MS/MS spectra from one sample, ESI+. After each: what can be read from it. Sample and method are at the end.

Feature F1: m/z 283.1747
Vs, over 50%: 89.0601 [C4H9O2+]
S, 20 to 50%: 133.0856 [C6H13O3+]
M, 5 to 20%: 177.1116 [C8H17O4+] / 283.1736 [C12H27O7+ precursor]
Assignment: [M+H]+ of C12H26O7: Hexaethylene glycol, OCCOCCOCCOCCOCCOCCO, or an isomer much like it. Likely class: Organooxygen compounds. Elutes at 0.1 min.
Possible structures for C12H26O7 [M+H]+ (probability): Hexaethylene glycol, OCCOCCOCCOCCOCCOCCO, p=0.47; something else, p=0.53

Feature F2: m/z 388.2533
Vs, over 50%: 89.0600 [C4H9O2+ (*CCOCCO)] / 133.0857 [C6H13O3+ (*CCOCCOCCO)] / 371.2258
S, 20 to 50%: 177.1127 [C8H17O4+ (*CCOCCOCCOCCO)]
Assignment: C16H34O9, seen as [M+NH4]+; assigned to Octaethylene glycol, OCCOCCOCCOCCOCCOCCOCCOCCO. Likely class: Organooxygen compounds. Elutes at 0.6 min.
Possible structures for C16H34O9 [M+NH4]+ (probability): Octaethylene glycol, OCCOCCOCCOCCOCCOCCOCCOCCO, p=0.91; something else, p=0.09

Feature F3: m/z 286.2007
Vs, over 50%: 85.0288 [C4H5O2+] / 286.2004 [C15H28NO4+ precursor]
M, 5 to 20%: 60.0814 [C3H10N+] / 201.0543 / 227.1271 [C12H19O4+]
W, up to 5%: 97.1013 [C7H13+]
Assignment: Composition C15H28NO4+; not identified further. Likely class: Fatty Acyls. Elutes at 0.6 min.

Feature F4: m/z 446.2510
Vs, over 50%: 119.0854 [C9H11+]
S, 20 to 50%: 135.0802 [C9H11O+]
M, 5 to 20%: 69.0340 [C4H5O+] / 107.0856 [C8H11+] / 415.2103 [C24H31O6+]
Assignment: Ion C25H36NO6+, likely [M+NH4]+ of C25H32O6; structure open. Elutes at 0.7 min.
Possible structures for C25H32O6 [M+NH4]+ (probability): Cc1ccc(C2OC(C(O)CO)C3OC(c4ccc(C)c(C)c4)OC(C)C3O2)cc1C, p=0.13; Cc1ccc(C2OC3COC(c4ccc(C(C)C)cc4)OC3C(C(O)CO)O2)cc1C, p=0.09; Cc1ccc(C2OCC3OC(c4ccc(C(C)C)cc4)OC(C(O)CO)C3O2)cc1C, p=0.05; something else, p=0.73

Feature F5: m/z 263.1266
Vs, over 50%: 83.0495 [C5H7O+] / 111.0441 [C6H7O2+] / 133.0645 [C9H9O+]
S, 20 to 50%: 69.0340 [C4H5O+] / 85.0288 [C4H5O2+] / 95.0494 [C6H7O+] / 113.0597 [C6H9O2+] / 135.0802 [C9H11O+] / 263.1270 [C15H19O4+ precursor]
M, 5 to 20%: 55.0549 [C4H7+] / 57.0341 [C3H5O+] / 67.0547 [C5H7+] / 71.0496 [C4H7O+] / 85.0652 [C5H9O+] / 107.0857 [C8H11+] / 119.0855 [C9H11+] / 129.0543 [C6H9O3+] / 145.1008 [C11H13+] / 157.1011 [C12H13+] / 173.0953 [C12H13O+] / 199.1115 [C14H15O+]
W, up to 5%: 81.0339 [C5H5O+] / 151.0747 [C9H11O2+] / 171.1159 / 181.1005 [C14H13+]
Assignment: Composition C15H19O4+; not identified further. Elutes at 0.8 min.

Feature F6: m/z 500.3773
Vs, over 50%: 59.0497 [C3H7O+] / 86.0968 / 89.0600 [C4H9O2+]
S, 20 to 50%: 103.0755 [C5H11O2+] / 133.0855 [C6H13O3+] / 159.1376 [C9H19O2+] / 483.3508 / 500.3787 [C24H54NO9+ precursor]
M, 5 to 20%: 55.0549 [C4H7+] / 57.0704 [C4H9+] / 69.0705 [C5H9+] / 71.0860 [C5H11+] / 73.0652 [C4H9O+] / 83.0859 [C6H11+] / 87.0444 [C4H7O2+] / 87.0809 [C5H11O+] / 101.0963 [C6H13O+] / 115.1119 [C7H15O+] / 131.1069 [C7H15O2+] / 145.1220 [C8H17O2+] / 147.1012 [C7H15O3+] / 177.1115 [C8H17O4+] / 191.1272 [C9H19O4+] / 203.1638 [C11H23O3+] / 371.2259
W, up to 5%: 173.1536 [C10H21O2+]
Assignment: Composition C24H54NO9+; not identified further. Likely class: Organooxygen compounds. Elutes at 0.8 min.

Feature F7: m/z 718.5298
Vs, over 50%: 59.0498 [C3H7O+] / 89.0601 [C4H9O2+]
S, 20 to 50%: 57.0705 [C4H9+] / 101.0963 [C6H13O+] / 103.0755 [C5H11O2+] / 133.0857 [C6H13O3+] / 145.1219 [C8H17O2+] / 159.1376 [C9H19O2+] / 718.5305 [C35H76NO13+ precursor]
M, 5 to 20%: 55.0549 [C4H7+] / 69.0703 [C5H9+] / 73.0287 [C3H5O2+] / 83.0860 [C6H11+] / 87.0445 [C4H7O2+] / 87.0807 [C5H11O+] / 101.0600 [C5H9O2+] / 115.1117 [C7H15O+] / 117.0908 [C6H13O2+] / 131.1066 [C7H15O2+] / 147.1010 [C7H15O3+] / 173.1531 [C10H21O2+] / 177.1110 / 189.1479 [C10H21O3+] / 191.1267 / 203.1639 [C11H23O3+] / 217.1788
W, up to 5%: 73.0651 [C4H9O+] / 205.1425
Assignment: Ion C35H76NO13+, likely [M+NH4]+ of C35H72O13; structure open. Likely class: Organooxygen compounds. Elutes at 0.8 min.

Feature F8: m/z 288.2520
Vs, over 50%: 88.0760 [C4H10NO+] / 106.0864 [C4H12NO2+] / 288.2529 [C16H34NO3+ precursor]
S, 20 to 50%: 227.1999 [C14H27O2+]
M, 5 to 20%: 70.0656 [C4H8N+]
Assignment: Neutral formula C16H33NO3 ([M+H]+); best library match Lauryl diethanolamide, SMILES CCCCCCCCCCCC(=O)N(CCO)CCO. Chain isomers are possible. Belongs to Lipids and lipid-like molecules > Fatty Acyls. Elutes at 0.9 min.

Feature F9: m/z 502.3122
Vs, over 50%: 119.0855 [C9H11+]
S, 20 to 50%: 161.1320 [C12H17+]
M, 5 to 20%: 69.0340 [C4H5O+] / 74.0970 / 83.0495 [C5H7O+] / 88.0760 / 107.0857 [C8H11+] / 111.0439 [C6H7O2+] / 120.0887 / 133.0646 [C9H9O+] / 133.1009 [C10H13+] / 135.0801 [C9H11O+] / 261.1108 / 263.1266 / 457.2585 [C27H37O6+]
W, up to 5%: 159.1162 [C12H15+]
Assignment: Composition C29H44NO6+; not identified further. Elutes at 0.9 min.

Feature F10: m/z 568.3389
Vs, over 50%: 104.1071 [C5H14NO+] / 184.0728 [C5H15NO4P+]
S, 20 to 50%: 86.0968 [C5H12N+] / 568.3383 [C30H51NO7P+ precursor]
M, 5 to 20%: 60.0814 [C3H10N+] / 124.9997 [C2H6O4P+]
W, up to 5%: 59.0498 [C3H7O+] / 89.0598
Assignment: Fragments are those of a lysophosphatidylcholine. Mass fits LPC 22:6, C30H50NO7P, as [M+H]+. The chain is known only by its carbons and double bonds. Elutes at 0.9 min.

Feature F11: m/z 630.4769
Vs, over 50%: 59.0497 [C3H7O+]
S, 20 to 50%: 89.0600 [C4H9O2+] / 103.0755 [C5H11O2+] / 159.1375 [C9H19O2+]
M, 5 to 20%: 57.0705 [C4H9+] / 87.0808 [C5H11O+] / 101.0595 [C5H9O2+] / 101.0962 [C6H13O+] / 115.1116 [C7H15O+] / 131.1066 [C7H15O2+] / 133.0854 [C6H13O3+] / 145.1220 [C8H17O2+] / 147.1012 [C7H15O3+] / 173.1530 [C10H21O2+] / 203.1633 [C11H23O3+] / 217.1790 [C12H25O3+] / 630.4760 [C31H68NO11+ precursor]
W, up to 5%: 55.0548 [C4H7+] / 87.0442 [C4H7O2+] / 117.0911 [C6H13O2+] / 613.4486
Assignment: Ion C31H68NO11+, likely [M+NH4]+ of C31H64O11; structure open. Likely class: Organooxygen compounds. Elutes at 0.9 min.

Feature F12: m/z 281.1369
Vs, over 50%: 133.0645 [C9H9O+]
S, 20 to 50%: 135.0801 [C9H11O+]
M, 5 to 20%: 69.0340 [C4H5O+] / 83.0495 [C5H7O+] / 107.0856 [C8H11+]
W, up to 5%: 85.0287 [C4H5O2+]
Assignment: Composition C15H21O5+; not identified further. Elutes at 0.9 min.

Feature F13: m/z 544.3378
Vs, over 50%: 104.1071 [C5H14NO+] / 184.0728 [C5H15NO4P+]
S, 20 to 50%: 86.0968 [C5H12N+] / 544.3380 [C28H51NO7P+ precursor]
M, 5 to 20%: 60.0814 [C3H10N+] / 124.9997 [C2H6O4P+]
W, up to 5%: 119.0854 [C9H11+] / 526.3279 [C28H49NO6P+]
Assignment: lysophosphatidylcholine; LPC 20:4; C28H50NO7P; [M+H]+. Elutes at 0.9 min.

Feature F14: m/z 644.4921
Vs, over 50%: 59.0498 [C3H7O+]
S, 20 to 50%: 159.1376 [C9H19O2+] / 173.1534 [C10H21O2+]
M, 5 to 20%: 57.0705 [C4H9+] / 89.0598 [C4H9O2+] / 101.0963 [C6H13O+] / 103.0756 [C5H11O2+] / 115.1116 [C7H15O+] / 117.0909 [C6H13O2+] / 133.0858 [C6H13O3+] / 145.1218 [C8H17O2+] / 206.8525 / 217.1790 [C12H25O3+] / 644.4911 [C32H70NO11+ precursor]
W, up to 5%: 55.0549 [C4H7+]
Assignment: Ion C32H70NO11+, likely [M+NH4]+ of C32H66O11; structure open. Likely class: Organooxygen compounds. Elutes at 1.0 min.

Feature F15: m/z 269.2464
Vs, over 50%: 69.0704 [C5H9+] / 109.1012 [C8H13+] / 123.1166 [C9H15+]
S, 20 to 50%: 81.0703 [C6H9+] / 83.0859 [C6H11+] / 95.0857 [C7H11+] / 97.1013 [C7H13+] / 107.0856 [C8H11+] / 121.1010 [C9H13+] / 135.1164 [C10H15+] / 137.1320 [C10H17+] / 149.1320 / 163.1477 / 191.1789 [C14H23+]
M, 5 to 20%: 55.0549 [C4H7+] / 57.0704 [C4H9+] / 67.0548 [C5H7+] / 71.0860 [C5H11+] / 77.0059 / 85.0652 [C5H9O+] / 93.0701 [C7H9+] / 111.1168 [C8H15+] / 127.1115 [C8H15O+] / 151.1478 [C11H19+] / 165.1634 [C12H21+] / 177.1630 / 193.1948 [C14H25+] / 206.9992 / 219.2098 / 233.2256 [C17H29+] / 251.2000 / 269.2464 [C17H33O2+ precursor]
W, up to 5%: 79.0545 [C6H7+] / 99.0806 [C6H11O+] / 223.2052 [C15H27O+]
Assignment: Ion C17H33O2+, likely [M+H]+ of C17H32O2; structure open. Elutes at 1.0 min.
Possible structures for C17H32O2 [M+H]+ (probability): CC(O)CC1C(C)(O)CCC2C(C)(C)CCCC21C, p=0.16; something else, p=0.84

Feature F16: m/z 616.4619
Vs, over 50%: 89.0600 [C4H9O2+]
S, 20 to 50%: 133.0856 [C6H13O3+] / 459.2779
M, 5 to 20%: 57.0705 [C4H9+] / 59.0498 [C3H7O+] / 71.0862 [C5H11+] / 73.0652 [C4H9O+] / 85.1013 [C6H13+] / 87.0443 [C4H7O2+] / 177.1118 [C8H17O4+] / 599.4354 [C30H63O11+] / 616.4647 [C30H66NO11+ precursor]
Assignment: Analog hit: Polidocanol | CCCCCCCCCCCCOCCOCCOCCOCCOCCOCCOCCOCCOCCO | [M+NH4]+ | delta +15.9949 | +O. That gives C30H62O11 ([M+NH4]+). Most simply an extra oxygen (hydroxylated or oxidized form), position undetermined. The formula is firmer than the structure. Elutes at 1.0 min.

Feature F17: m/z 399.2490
Vs, over 50%: 199.0725 [C6H16O5P+] / 299.1611 [C12H28O6P+]
S, 20 to 50%: 55.0549 [C4H7+] / 57.0705 [C4H9+] / 83.0859 [C6H11+] / 399.2502 [C18H40O7P+ precursor]
M, 5 to 20%: 85.0288 / 98.9844 [H4O4P+] / 101.0963 [C6H13O+] / 119.0858 / 124.9997 [C2H6O4P+] / 143.0105 [C2H8O5P+]
W, up to 5%: 59.0498 [C3H7O+]
Assignment: Tri(butoxyethyl)phosphate, C18H39O7P, [M+H]+, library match (level 2). SMILES CCCCOCCOP(=O)(OCCOCCCC)OCCOCCCC. Belongs to Organic phosphoric acids and derivatives. Elutes at 1.1 min.

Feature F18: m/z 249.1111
Vs, over 50%: 133.0645 [C9H9O+]
M, 5 to 20%: 143.0852 [C11H11+] / 151.0749 [C9H11O2+]
W, up to 5%: 69.0341 [C4H5O+] / 107.0857 [C8H11+] / 234.1397
Assignment: Composition C14H17O4+; not identified further. Elutes at 1.1 min.

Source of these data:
Species: Homo sapiens
Instrument: Q-Exactive HF
Time: before training
Treatment: before mindfulness training (control)
Project: Metabolomic and lipidomic analysis of mindfulness treatment
MassIVE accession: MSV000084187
